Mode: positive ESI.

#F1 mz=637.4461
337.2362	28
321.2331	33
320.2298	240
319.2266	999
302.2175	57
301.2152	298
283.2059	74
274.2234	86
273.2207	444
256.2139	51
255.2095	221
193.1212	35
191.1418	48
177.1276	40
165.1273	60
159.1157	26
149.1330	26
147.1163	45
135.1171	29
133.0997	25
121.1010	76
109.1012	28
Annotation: The ion is C40H61O6+. Retention 8.2 min.
Annotated peaks: 319.2266 = C20H31O3+; 301.2152 = C20H29O2+; 283.2059 = C20H27O+; 273.2207 = C19H29O+; 255.2095 = C19H27+; 191.1418 = C13H19O+; 177.1276 = C12H17O+; 165.1273 = C11H17O+; 147.1163 = C11H15+; 121.1010 = C9H13+

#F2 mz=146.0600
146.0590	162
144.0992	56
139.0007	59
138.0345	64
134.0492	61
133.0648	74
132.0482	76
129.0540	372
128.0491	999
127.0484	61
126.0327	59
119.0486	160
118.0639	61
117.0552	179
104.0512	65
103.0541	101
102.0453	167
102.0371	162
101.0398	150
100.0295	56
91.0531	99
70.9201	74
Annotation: The ion is C9H8NO+. May be an in-source fragment. Retention 2.9 min.
Annotated peaks: 146.0590 = C9H8NO+ (precursor); 128.0491 = C9H6N+ loss of H2O; 119.0486 = C8H7O+ loss of HCN; 118.0639 = C8H8N+ loss of CO; 103.0541 = C8H7+ loss of HNCO; 102.0453 = C8H6+•; 91.0531 = C7H7+ loss of C2HNO

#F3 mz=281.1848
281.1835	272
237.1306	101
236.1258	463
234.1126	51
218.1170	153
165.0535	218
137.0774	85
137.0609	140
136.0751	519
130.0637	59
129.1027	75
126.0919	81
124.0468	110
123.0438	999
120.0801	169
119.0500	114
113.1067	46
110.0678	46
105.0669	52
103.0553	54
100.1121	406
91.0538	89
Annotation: Likely formula C15H24N2O3 ([M+H]+, ion C15H25N2O3+). Retention 0.6 min.
Annotated peaks: 281.1835 = C15H25N2O3+ (precursor); 218.1170 = C13H16NO2+ loss of C2H9NO; 165.0535 = C9H9O3+; 136.0751 = C8H10NO+; 130.0637 = C9H8N+; 129.1027 = C6H13N2O+; 126.0919 = C7H12NO+; 123.0438 = C7H7O2+; 120.0801 = C8H10N+; 113.1067 = C6H13N2+; 100.1121 = C6H14N+; 91.0538 = C7H7+

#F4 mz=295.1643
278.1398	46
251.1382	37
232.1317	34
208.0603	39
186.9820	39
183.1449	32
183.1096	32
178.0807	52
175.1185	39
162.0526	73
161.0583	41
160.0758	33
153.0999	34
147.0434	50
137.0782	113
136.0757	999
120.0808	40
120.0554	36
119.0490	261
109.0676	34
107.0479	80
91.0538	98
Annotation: Likely formula C15H22N2O4 ([M+H]+, ion C15H23N2O4+). Class: Carboxylic acids and derivatives. Retention 2.3 min.
Candidates for C15H22N2O4 [M+H]+, with the chance of each: CCCCC(NC(=O)C(N)Cc1ccc(O)cc1)C(=O)O 0.10; H-Tyr-Leu-OH, CC(C)CC(NC(=O)C(N)Cc1ccc(O)cc1)C(=O)O 0.06; H-Tyr-Ile-OH, CCC(C)C(NC(=O)C(N)Cc1ccc(O)cc1)C(=O)O 0.03; H-Leu-Tyr-OH, CC(C)CC(N)C(=O)NC(Cc1ccc(O)cc1)C(=O)O 0.03; not listed 0.78
Annotated peaks: 161.0583 = C10H9O2+; 147.0434 = C9H7O2+; 136.0757 = C8H10NO+; 120.0808 = C8H10N+; 119.0490 = C8H7O+; 107.0479 = C7H7O+; 91.0538 = C7H7+

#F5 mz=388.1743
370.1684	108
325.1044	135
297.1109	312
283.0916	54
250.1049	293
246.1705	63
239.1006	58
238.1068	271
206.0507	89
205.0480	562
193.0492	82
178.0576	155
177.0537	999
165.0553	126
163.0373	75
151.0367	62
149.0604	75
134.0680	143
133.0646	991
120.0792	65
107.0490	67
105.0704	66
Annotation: The ion is C21H26NO6+. Retention 4.9 min.
Annotated peaks: 325.1044 = C19H17O5+ loss of C2H9NO; 297.1109 = C18H17O4+ loss of C3H9NO2; 238.1068 = C12H16NO4+; 205.0480 = C11H9O4+; 193.0492 = C10H9O4+; 177.0537 = C10H9O3+; 133.0646 = C9H9O+; 107.0490 = C7H7O+; 105.0704 = C8H9+

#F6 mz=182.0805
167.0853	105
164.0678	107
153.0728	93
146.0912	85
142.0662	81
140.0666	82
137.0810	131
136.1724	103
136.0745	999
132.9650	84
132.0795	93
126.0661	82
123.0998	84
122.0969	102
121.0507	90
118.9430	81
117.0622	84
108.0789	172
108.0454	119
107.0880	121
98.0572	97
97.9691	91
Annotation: The ion is C9H12NO3+. Retention 4.2 min.
Annotated peaks: 136.0745 = C8H10NO+ loss of CH2O2

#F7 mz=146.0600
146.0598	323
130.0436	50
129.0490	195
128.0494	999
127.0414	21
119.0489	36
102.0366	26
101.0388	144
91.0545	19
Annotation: The ion is C9H8NO+. Retention 3.3 min.
Annotated peaks: 146.0598 = C9H8NO+ (precursor); 128.0494 = C9H6N+ loss of H2O; 101.0388 = C8H5+ loss of CH3NO

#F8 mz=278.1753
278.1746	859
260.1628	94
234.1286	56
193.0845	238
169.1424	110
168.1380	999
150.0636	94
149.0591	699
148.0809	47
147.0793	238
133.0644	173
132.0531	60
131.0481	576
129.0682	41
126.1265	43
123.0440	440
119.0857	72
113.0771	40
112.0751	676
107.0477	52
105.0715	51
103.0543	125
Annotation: Likely formula C16H23NO3 ([M+H]+, ion C16H24NO3+). Retention 5.6 min.
Candidates for C16H23NO3 [M+H]+, with the chance of each: O=C(CCCCc1ccc(O)c(O)c1)N1CCCCC1 0.44; not listed 0.56
Annotated peaks: 278.1746 = C16H24NO3+ (precursor); 260.1628 = C16H22NO2+ loss of H2O; 193.0845 = C11H13O3+ loss of C5H11N; 168.1380 = C10H18NO+; 149.0591 = C9H9O2+; 147.0793 = C10H11O+; 133.0644 = C9H9O+; 131.0481 = C9H7O+; 126.1265 = C8H16N+; 123.0440 = C7H7O2+; 119.0857 = C9H11+; 112.0751 = C6H10NO+; 103.0543 = C8H7+

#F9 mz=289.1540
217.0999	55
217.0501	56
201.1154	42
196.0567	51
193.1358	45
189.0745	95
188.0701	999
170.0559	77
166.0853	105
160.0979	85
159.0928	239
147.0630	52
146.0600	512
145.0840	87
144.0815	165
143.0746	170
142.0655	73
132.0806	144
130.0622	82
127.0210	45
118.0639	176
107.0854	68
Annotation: Likely formula C16H20N2O3 ([M+H]+, ion C16H21N2O3+). Retention 5.6 min.
Candidates for C16H20N2O3 [M+H]+, with the chance of each: Trp-C5:0, CCCCC(=O)NC(Cc1c[nH]c2ccccc12)C(=O)O 0.27; not listed 0.73
Annotated peaks: 188.0701 = C11H10NO2+; 166.0853 = C9H12NO2+; 146.0600 = C9H8NO+; 142.0655 = C10H8N+; 132.0806 = C9H10N+; 118.0639 = C8H8N+; 107.0854 = C8H11+

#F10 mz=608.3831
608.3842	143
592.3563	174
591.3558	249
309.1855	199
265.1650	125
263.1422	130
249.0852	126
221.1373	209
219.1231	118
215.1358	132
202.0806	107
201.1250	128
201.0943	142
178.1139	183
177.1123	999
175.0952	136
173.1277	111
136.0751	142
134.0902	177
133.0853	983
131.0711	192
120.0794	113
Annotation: [M+NH4]+ of C26H54O14: HO-PEG13-OH, OCCOCCOCCOCCOCCOCCOCCOCCOCCOCCOCCOCCOCCO. Class: Organooxygen compounds. Retention 4.0 min.
Candidates for C26H54O14 [M+NH4]+, with the chance of each: HO-PEG13-OH, OCCOCCOCCOCCOCCOCCOCCOCCOCCOCCOCCOCCOCCO 0.99; not listed 0.01
Annotated peaks: 608.3842 = C26H58NO14+ (precursor); 591.3558 = C26H55O14+ loss of NH3; 309.1855 = C21H25O2+; 265.1650 = C12H25O6+; 263.1422 = C19H19O+; 221.1373 = C10H21O5+; 219.1231 = C10H19O5+; 177.1123 = C8H17O4+; 175.0952 = C8H15O4+; 133.0853 = C6H13O3+

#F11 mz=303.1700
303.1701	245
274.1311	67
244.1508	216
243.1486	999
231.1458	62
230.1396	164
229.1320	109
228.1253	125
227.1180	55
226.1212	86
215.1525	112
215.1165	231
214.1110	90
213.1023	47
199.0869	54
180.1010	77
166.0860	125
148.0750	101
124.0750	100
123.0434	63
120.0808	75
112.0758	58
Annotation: The ion is C17H23N2O3+. Retention 6.5 min.
Annotated peaks: 303.1701 = C17H23N2O3+ (precursor); 243.1486 = C15H19N2O+ loss of C2H4O2; 230.1396 = C14H18N2O+•; 229.1320 = C14H17N2O+ loss of C3H6O2; 228.1253 = C14H16N2O+•; 227.1180 = C14H15N2O+ loss of C3H8O2; 226.1212 = C15H16NO+ loss of C2H7NO2; 215.1525 = C14H19N2+ loss of C3H4O3; 215.1165 = C13H15N2O+ loss of C4H8O2; 213.1023 = C13H13N2O+ loss of C4H10O2; 199.0869 = C12H11N2O+; 180.1010 = C10H14NO2+; 166.0860 = C9H12NO2+; 148.0750 = C9H10NO+; 124.0750 = C7H10NO+; 123.0434 = C7H7O2+; 120.0808 = C8H10N+; 112.0758 = C6H10NO+

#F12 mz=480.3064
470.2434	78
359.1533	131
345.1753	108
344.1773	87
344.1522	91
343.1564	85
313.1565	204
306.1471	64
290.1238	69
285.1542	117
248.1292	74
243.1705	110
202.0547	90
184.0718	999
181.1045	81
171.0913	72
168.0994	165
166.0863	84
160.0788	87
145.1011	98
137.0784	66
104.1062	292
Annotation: lysophosphatidylcholine; LPC 15:1; C23H46NO7P; [M+H]+. Retention 6.1 min.
Annotated peaks: 306.1471 = C13H25NO5P+; 184.0718 = C5H15NO4P+; 166.0863 = C9H12NO2+; 145.1011 = C11H13+; 104.1062 = C5H14NO+

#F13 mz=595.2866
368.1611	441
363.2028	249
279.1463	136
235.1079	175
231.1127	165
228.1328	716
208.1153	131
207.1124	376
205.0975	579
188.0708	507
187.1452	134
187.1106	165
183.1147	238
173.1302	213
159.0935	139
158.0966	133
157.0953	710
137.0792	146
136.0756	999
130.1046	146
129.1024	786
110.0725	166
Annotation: Likely formula C30H38N6O7 ([M+H]+, ion C30H39N6O7+). Class: Polypeptides. Retention 4.3 min.
Annotated peaks: 235.1079 = C12H15N2O3+; 231.1127 = C13H15N2O2+; 228.1328 = C10H18N3O3+; 207.1124 = C11H15N2O2+; 205.0975 = C11H13N2O2+; 188.0708 = C11H10NO2+; 187.1106 = C13H15O+; 136.0756 = C8H10NO+; 129.1024 = C6H13N2O+

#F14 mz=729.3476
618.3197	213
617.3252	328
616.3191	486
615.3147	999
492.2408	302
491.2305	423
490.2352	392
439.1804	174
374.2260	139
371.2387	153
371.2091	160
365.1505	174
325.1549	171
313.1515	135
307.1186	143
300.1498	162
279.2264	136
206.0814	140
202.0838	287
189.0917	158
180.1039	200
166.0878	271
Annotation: Ion C39H44F3N8O3+; neutral C39H43F3N8O3, RDBE 21; structure open. Retention 6.6 min.
Annotated peaks: 206.0814 = C11H12NO3+; 189.0917 = C9H14FO3+; 180.1039 = C5H12F2N5+; 166.0878 = C6H13FNO3+

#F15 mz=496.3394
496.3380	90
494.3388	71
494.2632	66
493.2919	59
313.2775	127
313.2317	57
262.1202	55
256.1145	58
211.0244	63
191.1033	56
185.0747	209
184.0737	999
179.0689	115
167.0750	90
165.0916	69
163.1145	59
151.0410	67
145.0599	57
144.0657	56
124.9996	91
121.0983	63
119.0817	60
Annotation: The ion is C24H51NO7P+. Class: Glycerophospholipids. Retention 9.0 min.
Annotated peaks: 496.3380 = C24H51NO7P+ (precursor); 262.1202 = C11H21NO4P+; 184.0737 = C5H15NO4P+; 179.0689 = C10H11O3+; 144.0657 = C6H10NO3+; 124.9996 = C2H6O4P+

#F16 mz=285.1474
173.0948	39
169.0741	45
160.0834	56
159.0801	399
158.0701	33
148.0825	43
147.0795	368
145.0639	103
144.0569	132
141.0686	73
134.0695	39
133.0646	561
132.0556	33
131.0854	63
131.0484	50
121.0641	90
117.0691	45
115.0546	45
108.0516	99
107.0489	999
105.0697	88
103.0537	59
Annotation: The ion is C18H21O3+. Retention 5.1 min.
Annotated peaks: 159.0801 = C11H11O+; 147.0795 = C10H11O+; 145.0639 = C10H9O+; 144.0569 = C10H8O+•; 141.0686 = C11H9+; 133.0646 = C9H9O+; 131.0854 = C10H11+; 131.0484 = C9H7O+; 121.0641 = C8H9O+; 117.0691 = C9H9+; 115.0546 = C9H7+; 107.0489 = C7H7O+; 105.0697 = C8H9+; 103.0537 = C8H7+

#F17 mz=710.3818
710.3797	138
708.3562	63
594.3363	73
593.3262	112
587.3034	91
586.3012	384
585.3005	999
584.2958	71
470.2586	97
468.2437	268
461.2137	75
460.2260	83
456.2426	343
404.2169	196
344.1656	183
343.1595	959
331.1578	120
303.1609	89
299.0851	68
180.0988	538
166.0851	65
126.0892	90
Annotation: Level 4: C40H48FN7O4 | [M+H]+. Retention 6.2 min.
Annotated peaks: 710.3797 = C40H49FN7O4+ (precursor); 593.3262 = C37H42FN4O2+; 585.3005 = C38H38FN4O+; 584.2958 = C32H38N7O4+; 343.1595 = C23H20FN2+; 331.1578 = C22H20FN2+

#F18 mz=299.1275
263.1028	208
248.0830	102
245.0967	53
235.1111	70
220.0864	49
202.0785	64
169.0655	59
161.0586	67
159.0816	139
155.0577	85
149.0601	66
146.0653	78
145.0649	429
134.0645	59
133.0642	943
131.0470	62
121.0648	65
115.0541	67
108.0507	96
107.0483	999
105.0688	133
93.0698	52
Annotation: Level 3: C18H18O4 | [M+H]+ | Enterolactone or isomer | O=C1OCC(Cc2cccc(O)c2)C1Cc1cccc(O)c1. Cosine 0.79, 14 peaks. Retention 6.0 min.
Annotated peaks: 248.0830 = C17H12O2+•; 235.1111 = C17H15O+ loss of CH2O2 + H2O; 161.0586 = C10H9O2+; 149.0601 = C9H9O2+; 145.0649 = C10H9O+; 133.0642 = C9H9O+; 121.0648 = C8H9O+; 107.0483 = C7H7O+; 105.0688 = C8H9+

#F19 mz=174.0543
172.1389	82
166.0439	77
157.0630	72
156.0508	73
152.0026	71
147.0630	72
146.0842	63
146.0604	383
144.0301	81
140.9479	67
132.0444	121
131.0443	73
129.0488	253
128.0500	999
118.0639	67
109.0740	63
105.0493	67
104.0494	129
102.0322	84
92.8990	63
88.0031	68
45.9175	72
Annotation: Likely formula C10H7NO2 ([M+H]+, ion C10H8NO2+). Retention 3.0 min.
Candidates, with the chance of each: 1-Nitroso-2-naphthol, O=Nc1c(O)ccc2ccccc12 as [M+H]+ 0.07; (2-oxo-2,3-dihydro-1H-indol-3-yl)acetic acid, O=C(O)CC1C(O)=Nc2ccccc21 as [M+H-H2O]+ 0.07; 2-quinolinecarboxylic acid, O=C(O)c1ccc2ccccc2n1 as [M+H]+ 0.04; not listed 0.82
Annotated peaks: 146.0604 = C9H8NO+ loss of CO; 132.0444 = C8H6NO+ loss of C2H2O; 128.0500 = C9H6N+ loss of CH2O2; 118.0639 = C8H8N+ loss of C2O2; 104.0494 = C7H6N+ loss of C3H2O2

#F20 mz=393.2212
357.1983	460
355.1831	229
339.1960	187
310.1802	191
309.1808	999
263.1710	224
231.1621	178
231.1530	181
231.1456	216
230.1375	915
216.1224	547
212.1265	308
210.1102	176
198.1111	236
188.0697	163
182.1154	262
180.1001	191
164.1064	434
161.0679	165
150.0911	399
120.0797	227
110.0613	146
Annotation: Likely formula C17H32N2O8 ([M+H]+, ion C17H33N2O8+). Retention 1.2 min.
Annotated peaks: 309.1808 = C16H25N2O4+ loss of CH8O4; 231.1621 = C15H21NO+•; 230.1375 = C11H20NO4+; 216.1224 = C10H18NO4+; 212.1265 = C11H18NO3+; 198.1111 = C10H16NO3+; 188.0697 = C11H10NO2+; 164.1064 = C10H14NO+; 150.0911 = C9H12NO+; 120.0797 = C8H10N+

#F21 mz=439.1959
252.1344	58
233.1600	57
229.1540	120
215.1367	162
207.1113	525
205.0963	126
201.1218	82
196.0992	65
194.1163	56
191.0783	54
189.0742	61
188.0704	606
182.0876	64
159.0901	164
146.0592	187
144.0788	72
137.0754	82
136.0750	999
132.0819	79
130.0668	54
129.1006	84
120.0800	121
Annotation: Likely formula C23H26N4O5 ([M+H]+, ion C23H27N4O5+). Retention 3.8 min.
Candidates for C23H26N4O5 [M+H]+, with the chance of each: CC(N)C(=O)NC(Cc1ccc(O)cc1)C(=O)NC(Cc1c[nH]c2ccccc12)C(=O)O 0.44; not listed 0.56
Annotated peaks: 252.1344 = C12H18N3O3+; 229.1540 = C11H21N2O3+; 207.1113 = C11H15N2O2+; 205.0963 = C11H13N2O2+; 201.1218 = C9H17N2O3+; 194.1163 = C11H16NO2+; 188.0704 = C11H10NO2+; 146.0592 = C9H8NO+; 136.0750 = C8H10NO+; 120.0800 = C8H10N+

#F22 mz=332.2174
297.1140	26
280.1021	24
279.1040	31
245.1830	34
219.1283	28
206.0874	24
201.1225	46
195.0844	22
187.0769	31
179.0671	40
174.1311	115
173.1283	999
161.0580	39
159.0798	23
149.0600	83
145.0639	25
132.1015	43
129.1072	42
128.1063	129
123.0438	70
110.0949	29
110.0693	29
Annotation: Likely formula C15H29N3O5 ([M+H]+, ion C15H30N3O5+). Class: Carboxylic acids and derivatives. Retention 3.5 min.
Annotated peaks: 201.1225 = C9H17N2O3+; 173.1283 = C8H17N2O2+; 149.0600 = C9H9O2+; 132.1015 = C6H14NO2+; 128.1063 = C7H14NO+; 123.0438 = C7H7O2+

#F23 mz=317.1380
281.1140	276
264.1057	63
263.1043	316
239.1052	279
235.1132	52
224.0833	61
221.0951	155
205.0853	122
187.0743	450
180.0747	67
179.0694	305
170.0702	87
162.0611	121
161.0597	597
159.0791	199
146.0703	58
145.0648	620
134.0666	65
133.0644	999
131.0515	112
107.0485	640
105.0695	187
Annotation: The ion is C18H21O5+. Retention 4.4 min.
Annotated peaks: 263.1043 = C18H15O2+ loss of 3 H2O; 239.1052 = C16H15O2+ loss of C2H6O3; 221.0951 = C16H13O+ loss of C2H8O4; 205.0853 = C12H13O3+; 187.0743 = C12H11O2+; 179.0694 = C10H11O3+; 161.0597 = C10H9O2+; 159.0791 = C11H11O+; 145.0648 = C10H9O+; 133.0644 = C9H9O+; 107.0485 = C7H7O+; 105.0695 = C8H9+

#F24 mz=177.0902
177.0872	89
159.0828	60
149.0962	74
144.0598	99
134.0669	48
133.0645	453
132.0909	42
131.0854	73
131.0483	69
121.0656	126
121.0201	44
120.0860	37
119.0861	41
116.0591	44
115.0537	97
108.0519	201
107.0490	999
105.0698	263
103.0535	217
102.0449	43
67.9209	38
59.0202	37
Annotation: The ion is C11H13O2+. Retention 5.0 min.
Annotated peaks: 149.0962 = C10H13O+ loss of CO; 133.0645 = C9H9O+ loss of C2H4O; 131.0854 = C10H11+ loss of CH2O2; 131.0483 = C9H7O+ loss of C2H6O; 119.0861 = C9H11+ loss of C2H2O2; 115.0537 = C9H7+ loss of C2H6O2; 107.0490 = C7H7O+ loss of C4H6O; 105.0698 = C8H9+ loss of C3H4O2; 103.0535 = C8H7+ loss of C3H6O2

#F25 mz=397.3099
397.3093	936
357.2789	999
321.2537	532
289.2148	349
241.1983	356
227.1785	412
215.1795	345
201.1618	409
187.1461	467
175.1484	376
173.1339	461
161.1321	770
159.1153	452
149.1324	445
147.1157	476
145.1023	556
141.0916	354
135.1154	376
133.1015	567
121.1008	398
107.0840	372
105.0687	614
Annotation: The ion is C27H41O2+. May be an in-source fragment. Retention 8.5 min.
Annotated peaks: 397.3093 = C27H41O2+ (precursor); 357.2789 = C24H37O2+ loss of C3H4; 289.2148 = C19H29O2+; 227.1785 = C17H23+; 215.1795 = C16H23+; 175.1484 = C13H19+; 161.1321 = C12H17+; 149.1324 = C11H17+; 147.1157 = C11H15+; 135.1154 = C10H15+; 133.1015 = C10H13+; 121.1008 = C9H13+; 105.0687 = C8H9+

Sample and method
The study covers: Homo sapiens, Rattus norvegicus
Mass spectrometer: maXis
Preparation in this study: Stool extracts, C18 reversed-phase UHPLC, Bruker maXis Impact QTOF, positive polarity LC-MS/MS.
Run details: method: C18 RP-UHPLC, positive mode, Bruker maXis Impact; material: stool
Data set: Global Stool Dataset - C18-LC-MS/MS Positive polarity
Keywords: Stool
